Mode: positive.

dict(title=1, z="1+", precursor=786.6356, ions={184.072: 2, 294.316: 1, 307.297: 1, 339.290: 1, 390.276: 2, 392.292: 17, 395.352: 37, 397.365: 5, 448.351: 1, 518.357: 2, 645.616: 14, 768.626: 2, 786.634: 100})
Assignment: Composition C45H89NO7P+; not identified further. Confidence 1.00. Observed at 528 s.
Annotated peaks: 786.634: C45H89NO7P+ (precursor) | 768.626: C45H87NO6P+ loss of H2O | 645.616: C43H81O3+ | 518.357: C27H53NO6P+ | 397.365: C25H49O3+ | 395.352: C25H47O3+ | 184.072: C5H15NO4P+

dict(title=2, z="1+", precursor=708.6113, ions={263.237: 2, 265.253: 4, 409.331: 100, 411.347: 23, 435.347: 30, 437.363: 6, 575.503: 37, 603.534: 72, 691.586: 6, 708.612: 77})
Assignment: [M+NH4]+ of TG 40:2, C43H78O6 (rule-based lipid annotation). Only the total of carbons and double bonds is known. Observed at 535 s.
Annotated peaks: 708.612: C43H82NO6+ (precursor) | 691.586: C43H79O6+ loss of NH3 | 603.534: C39H71O4+ | 575.503: C37H67O4+ | 437.363: C27H49O4+ | 435.347: C27H47O4+ | 411.347: C25H47O4+ | 409.331: C25H45O4+ | 265.253: C18H33O+

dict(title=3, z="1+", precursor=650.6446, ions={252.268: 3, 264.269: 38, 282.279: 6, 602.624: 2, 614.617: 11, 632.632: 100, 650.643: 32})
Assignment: Lipid: Cer 18:1;O2/24:0 (C42H83NO3, [M+H]+). Observed at 537 s.
Annotated peaks: 650.643: C42H84NO3+ (precursor) | 632.632: C42H82NO2+ loss of H2O | 282.279: C18H36NO+ | 264.269: C18H34N+

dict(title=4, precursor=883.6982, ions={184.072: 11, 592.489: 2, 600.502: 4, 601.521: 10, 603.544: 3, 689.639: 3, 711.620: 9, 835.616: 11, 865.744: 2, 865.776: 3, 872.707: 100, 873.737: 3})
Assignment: No annotation. Observed at 564 s.

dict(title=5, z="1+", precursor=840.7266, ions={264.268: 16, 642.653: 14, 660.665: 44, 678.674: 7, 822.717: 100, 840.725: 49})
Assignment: C50H98NO8+; most likely C50H97NO8 as [M+H]+. No structure assigned. Confidence 0.99. Observed at 530 s.
Annotated peaks: 840.725: C50H98NO8+ (precursor) | 822.717: C50H96NO7+ loss of H2O | 678.674: C44H88NO3+ | 660.665: C44H86NO2+ | 642.653: C44H84NO+ | 264.268: C18H34N+

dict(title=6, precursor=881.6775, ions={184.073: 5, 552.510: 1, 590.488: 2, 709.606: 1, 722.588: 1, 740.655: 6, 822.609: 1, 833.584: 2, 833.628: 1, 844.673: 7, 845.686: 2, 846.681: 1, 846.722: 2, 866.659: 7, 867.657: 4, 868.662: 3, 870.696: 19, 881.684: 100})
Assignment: No annotation. Observed at 526 s.

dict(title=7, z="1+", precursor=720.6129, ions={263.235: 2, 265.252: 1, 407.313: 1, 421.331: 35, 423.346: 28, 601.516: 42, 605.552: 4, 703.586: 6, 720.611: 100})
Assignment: C44H82NO6+; most likely C44H78O6 as [M+NH4]+. No structure assigned. Confidence 0.99. Observed at 530 s.
Annotated peaks: 720.611: C44H82NO6+ (precursor) | 703.586: C44H79O6+ loss of NH3 | 601.516: C39H69O4+ | 423.346: C26H47O4+ | 421.331: C26H45O4+ | 263.235: C18H31O+

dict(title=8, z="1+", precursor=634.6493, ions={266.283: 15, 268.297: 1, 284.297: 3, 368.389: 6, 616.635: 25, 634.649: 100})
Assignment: Composition C42H84NO2+; not identified further. Confidence 1.00. Observed at 540 s.
Annotated peaks: 634.649: C42H84NO2+ (precursor) | 616.635: C42H82NO+ loss of H2O | 368.389: C24H50NO+ | 268.297: C18H38N+ | 266.283: C18H36N+

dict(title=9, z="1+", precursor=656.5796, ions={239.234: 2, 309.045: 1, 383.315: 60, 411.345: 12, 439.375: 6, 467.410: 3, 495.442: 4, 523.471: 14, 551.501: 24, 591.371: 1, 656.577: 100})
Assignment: Lipid: TG 36:0 (C39H74O6, [M+NH4]+). Only the total of carbons and double bonds is known. Observed at 525 s.
Annotated peaks: 656.577: C39H78NO6+ (precursor) | 551.501: C35H67O4+ | 523.471: C33H63O4+ | 495.442: C31H59O4+ | 467.410: C29H55O4+ | 439.375: C27H51O4+ | 411.345: C25H47O4+ | 383.315: C23H43O4+

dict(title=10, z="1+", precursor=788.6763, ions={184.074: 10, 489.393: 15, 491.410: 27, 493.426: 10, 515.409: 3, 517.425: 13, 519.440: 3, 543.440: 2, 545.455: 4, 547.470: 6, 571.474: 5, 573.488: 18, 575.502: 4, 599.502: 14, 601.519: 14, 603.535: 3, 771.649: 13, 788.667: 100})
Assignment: Lipid: TG 46:4 (C49H86O6, [M+NH4]+). Sum composition; the individual chains are not resolved. Observed at 565 s.
Annotated peaks: 788.667: C49H90NO6+ (precursor) | 771.649: C49H87O6+ loss of NH3 | 603.535: C39H71O4+ | 601.519: C39H69O4+ | 599.502: C39H67O4+ | 575.502: C37H67O4+ | 573.488: C37H65O4+ | 571.474: C37H63O4+ | 547.470: C35H63O4+ | 545.455: C35H61O4+ | 543.440: C35H59O4+ | 519.440: C33H59O4+ | 517.425: C33H57O4+ | 515.409: C33H55O4+ | 493.426: C31H57O4+ | 491.410: C31H55O4+ | 489.393: C31H53O4+

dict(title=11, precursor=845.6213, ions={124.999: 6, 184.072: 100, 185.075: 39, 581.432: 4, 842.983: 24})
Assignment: Unassigned. Observed at 518 s.

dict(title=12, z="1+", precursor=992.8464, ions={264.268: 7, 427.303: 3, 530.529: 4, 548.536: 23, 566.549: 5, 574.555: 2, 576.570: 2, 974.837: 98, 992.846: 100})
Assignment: C60H114NO9+; most likely C60H113NO9 as [M+H]+. No structure assigned. Confidence 0.98. Observed at 565 s.
Ranked candidates for C60H113NO9 [M+H]+: CCCCCCCCC=CCCCCCCCC(=O)OCC1OC(OCC(NC(=O)CCCCCCCCCCCCCCCCC)C(O)C=CCCCCCCCCCCCCC)C(O)C(O)C1O (in silico) 0.09 | CCCCCCC=CCCCCCCCCCC(=O)OC1C(OCC(NC(=O)CCCCCCCCCCCCCCCCC)C(O)C=CCCCCCCCCCCCCC)OC(CO)C(O)C1O (in silico) 0.06 | something else 0.85
Annotated peaks: 992.846: C60H114NO9+ (precursor) | 974.837: C60H112NO8+ loss of H2O | 566.549: C36H72NO3+ | 548.536: C36H70NO2+ | 264.268: C18H34N+

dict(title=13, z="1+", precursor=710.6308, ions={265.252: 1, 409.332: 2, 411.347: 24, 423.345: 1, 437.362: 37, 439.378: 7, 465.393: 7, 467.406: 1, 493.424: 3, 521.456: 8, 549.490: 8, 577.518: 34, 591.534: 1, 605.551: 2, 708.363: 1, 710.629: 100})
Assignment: Lipid: TG 40:1 (C43H80O6, [M+NH4]+). Sum composition; the individual chains are not resolved. Observed at 550 s.
Annotated peaks: 710.629: C43H84NO6+ (precursor) | 577.518: C37H69O4+ | 549.490: C35H65O4+ | 521.456: C33H61O4+ | 493.424: C31H57O4+ | 465.393: C29H53O4+ | 439.378: C27H51O4+ | 437.362: C27H49O4+ | 411.347: C25H47O4+ | 409.332: C25H45O4+

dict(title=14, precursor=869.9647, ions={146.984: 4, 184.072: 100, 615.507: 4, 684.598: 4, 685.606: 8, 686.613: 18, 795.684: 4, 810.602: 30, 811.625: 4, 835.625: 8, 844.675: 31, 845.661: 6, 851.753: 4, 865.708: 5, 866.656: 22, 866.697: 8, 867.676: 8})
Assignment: Unknown. Observed at 543 s.

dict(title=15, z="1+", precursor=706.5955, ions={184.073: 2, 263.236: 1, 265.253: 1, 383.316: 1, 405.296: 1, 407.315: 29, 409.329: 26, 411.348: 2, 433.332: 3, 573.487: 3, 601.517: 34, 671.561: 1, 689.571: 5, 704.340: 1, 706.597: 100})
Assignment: C43H80NO6+; most likely C43H76O6 as [M+NH4]+. No structure assigned. Likely class: Glycerolipids. Confidence 1.00. Observed at 521 s.
Annotated peaks: 706.597: C43H80NO6+ (precursor) | 689.571: C43H77O6+ loss of NH3 | 601.517: C39H69O4+ | 573.487: C37H65O4+ | 433.332: C27H45O4+ | 411.348: C25H47O4+ | 409.329: C25H45O4+ | 407.315: C25H43O4+ | 263.236: C18H31O+

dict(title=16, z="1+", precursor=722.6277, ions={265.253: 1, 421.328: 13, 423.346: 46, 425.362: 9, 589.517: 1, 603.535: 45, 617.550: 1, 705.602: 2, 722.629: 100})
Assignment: C44H84NO6+; most likely C44H80O6 as [M+NH4]+. No structure assigned. Confidence 0.99. Observed at 550 s.
Annotated peaks: 722.629: C44H84NO6+ (precursor) | 603.535: C39H71O4+ | 425.362: C26H49O4+ | 423.346: C26H47O4+ | 421.328: C26H45O4+

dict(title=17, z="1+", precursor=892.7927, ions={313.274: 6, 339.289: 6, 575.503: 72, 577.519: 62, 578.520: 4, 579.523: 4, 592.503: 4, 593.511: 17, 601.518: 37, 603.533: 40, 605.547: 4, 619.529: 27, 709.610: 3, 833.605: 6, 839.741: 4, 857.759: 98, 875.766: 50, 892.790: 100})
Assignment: C55H106NO7+; most likely C55H102O7 as [M+NH4]+. No structure assigned. Likely class: Glycerolipids. Confidence 0.99. Observed at 561 s.
Annotated peaks: 892.790: C55H106NO7+ (precursor) | 875.766: C55H103O7+ loss of NH3 | 857.759: C55H101O6+ loss of H2O + NH3 | 839.741: C55H99O5+ loss of 2 H2O + NH3 | 619.529: C39H71O5+ | 603.533: C39H71O4+ | 593.511: C37H69O5+ | 577.519: C37H69O4+ | 575.503: C37H67O4+ | 339.289: C21H39O3+ | 313.274: C19H37O3+

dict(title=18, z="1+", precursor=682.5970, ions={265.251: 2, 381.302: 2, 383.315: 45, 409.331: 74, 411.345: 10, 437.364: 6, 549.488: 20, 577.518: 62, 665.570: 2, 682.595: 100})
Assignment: triacylglycerol; TG 38:1; C41H76O6; [M+NH4]+. Only the total of carbons and double bonds is known. Observed at 530 s.
Annotated peaks: 682.595: C41H80NO6+ (precursor) | 577.518: C37H69O4+ | 549.488: C35H65O4+ | 437.364: C27H49O4+ | 411.345: C25H47O4+ | 409.331: C25H45O4+ | 383.315: C23H43O4+

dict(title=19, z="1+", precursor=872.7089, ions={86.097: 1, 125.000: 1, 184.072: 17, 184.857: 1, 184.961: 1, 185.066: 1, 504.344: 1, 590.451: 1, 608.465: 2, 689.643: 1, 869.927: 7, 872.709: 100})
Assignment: Lipid: PC 42:1 (C50H98NO8P, [M+H]+). Sum composition; the individual chains are not resolved. Observed at 543 s.
Annotated peaks: 872.709: C50H99NO8P+ (precursor) | 608.465: C32H67NO7P+ | 504.344: C26H51NO6P+ | 184.072: C5H15NO4P+ | 125.000: C2H6O4P+

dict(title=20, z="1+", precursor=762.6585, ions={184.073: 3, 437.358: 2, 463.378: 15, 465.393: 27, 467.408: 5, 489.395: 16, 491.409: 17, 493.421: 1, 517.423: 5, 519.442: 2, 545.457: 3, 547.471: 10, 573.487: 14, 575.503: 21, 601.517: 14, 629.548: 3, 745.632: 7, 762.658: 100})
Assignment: [M+NH4]+ of TG 44:3, C47H84O6 (rule-based lipid annotation). Only the total of carbons and double bonds is known. Observed at 561 s.
Annotated peaks: 762.658: C47H88NO6+ (precursor) | 745.632: C47H85O6+ loss of NH3 | 629.548: C41H73O4+ | 601.517: C39H69O4+ | 575.503: C37H67O4+ | 573.487: C37H65O4+ | 547.471: C35H63O4+ | 545.457: C35H61O4+ | 519.442: C33H59O4+ | 517.423: C33H57O4+ | 493.421: C31H57O4+ | 491.409: C31H55O4+ | 489.395: C31H53O4+ | 467.408: C29H55O4+ | 465.393: C29H53O4+ | 463.378: C29H51O4+

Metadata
Species: Mus musculus
Run details: strain: C57BL/6; treatment: high-fat diet plus streptozotocin; time: 24 weeks of age; material: sciatic nerve
Title: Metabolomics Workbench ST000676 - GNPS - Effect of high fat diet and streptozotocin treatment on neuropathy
